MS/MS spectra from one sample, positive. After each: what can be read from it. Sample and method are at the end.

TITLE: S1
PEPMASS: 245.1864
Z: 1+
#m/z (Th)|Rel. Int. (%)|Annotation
228.1021|15|
216.1021|6|
193.1230|33|
182.0969|7|
158.0814|12|C7H12NO3+ (loss of C5H13N)
147.1169|19|C11H15+ (loss of CH10N2O3)
146.1179|63|C7H16NO2+ (loss of C5H9NO)
133.1016|16|C10H13+ (loss of C2H12N2O3)
124.0873|9|
100.0758|11|C5H10NO+ (loss of C7H15NO2)
86.0965|10|C5H12N+ (loss of C7H13NO3)
84.0446|7|C4H6NO+ (loss of C8H19NO2)
72.0811|100|C4H10N+ (loss of C8H15NO3)
55.0548|6|C4H7+ (loss of C8H18N2O3)
END
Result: Ion C12H25N2O3+, likely [M+H]+ of C12H24N2O3; structure open. Confidence 0.96. tR 2.5 min.
Chance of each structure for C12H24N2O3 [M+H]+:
  COC(=O)C(CC(C)C)NC(=O)C(N)C(C)C 17%
  something else 83%

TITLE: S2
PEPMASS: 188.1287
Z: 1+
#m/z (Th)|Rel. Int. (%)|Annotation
171.1212|6|
170.1178|55|C9H16NO2+ (loss of H2O)
156.1021|36|C8H14NO2+ (loss of CH4O)
140.1074|13|C8H14NO+ (loss of CH4O2)
139.0951|9|
138.0918|100|C8H12NO+ (loss of CH6O2)
125.0964|6|C8H13O+ (loss of CH5NO2)
111.0807|7|C7H11O+ (loss of C2H7NO2)
110.0966|49|C7H12N+ (loss of C2H6O3)
110.0603|15|C6H8NO+ (loss of C3H10O2)
96.0808|6|C6H10N+ (loss of C3H8O3)
96.0445|6|C5H6NO+ (loss of C4H12O2)
95.0856|8|C7H11+ (loss of C2H7NO3)
83.0857|7|C6H11+ (loss of C3H7NO3)
END
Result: Ion C9H18NO3+, likely [M+H]+ of C9H17NO3; structure open. Confidence 0.99. tR 2.6 min.

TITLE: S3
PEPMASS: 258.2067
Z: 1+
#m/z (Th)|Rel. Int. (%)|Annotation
258.2066|100|precursor
241.1992|6|
240.1962|31|C14H26NO2+ (loss of H2O)
222.1855|6|C14H24NO+ (loss of 2 H2O)
167.0707|4|
164.1069|6|
130.0864|4|C6H12NO2+ (loss of C8H16O)
129.1027|5|
123.1171|7|C9H15+ (loss of C5H13NO3)
122.0967|5|C8H12N+ (loss of C6H16O3)
122.0604|5|C7H8NO+ (loss of C7H20O2)
86.0966|6|C5H12N+ (loss of C9H16O3)
84.0810|4|C5H10N+ (loss of C9H18O3)
70.0655|6|C4H8N+ (loss of C10H20O3)
END
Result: Ion formula C14H28NO3+; adduct and structure open. Confidence 0.95. tR 2.6 min.

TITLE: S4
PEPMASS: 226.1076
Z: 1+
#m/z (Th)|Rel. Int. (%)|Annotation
226.1075|84|precursor
209.1175|7|
191.1071|20|
181.1227|15|
180.1022|15|C10H14NO2+ (loss of CH2O2)
180.0658|12|C9H10NO3+ (loss of C2H6O)
163.1119|24|
152.0708|31|C8H10NO2+ (loss of C3H6O2)
138.0555|8|C7H8NO2+ (loss of C4H8O2)
124.0760|8|C7H10NO+ (loss of C4H6O3)
121.1015|100|C9H13+ (loss of C2H3NO4)
119.0859|6|C9H11+ (loss of C2H5NO4)
110.0603|12|C6H8NO+ (loss of C5H8O3)
90.9767|18|
END
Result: Ion C11H16NO4+, likely [M+H]+ of C11H15NO4; structure open. Confidence 0.73. tR 2.6 min.

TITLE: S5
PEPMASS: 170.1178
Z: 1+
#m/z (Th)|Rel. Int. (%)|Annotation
170.1178|74|precursor
140.1075|45|C8H14NO+ (loss of CH2O)
138.0918|100|C8H12NO+ (loss of CH4O)
125.0964|52|C8H13O+ (loss of CH3NO)
111.0806|60|C7H11O+ (loss of C2H5NO)
110.0966|43|C7H12N+ (loss of C2H4O2)
110.0602|77|C6H8NO+ (loss of C3H8O)
109.0650|26|C7H9O+ (loss of C2H7NO)
107.0857|26|C8H11+ (loss of CH5NO2)
95.0856|46|C7H11+ (loss of C2H5NO2)
93.0700|33|C7H9+ (loss of C2H7NO2)
85.0649|37|C5H9O+ (loss of C4H7NO)
83.0857|30|C6H11+ (loss of C3H5NO2)
69.0703|28|C5H9+ (loss of C4H7NO2)
END
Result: Ion formula C9H16NO2+; adduct and structure open. Confidence 1.00. tR 2.6 min.
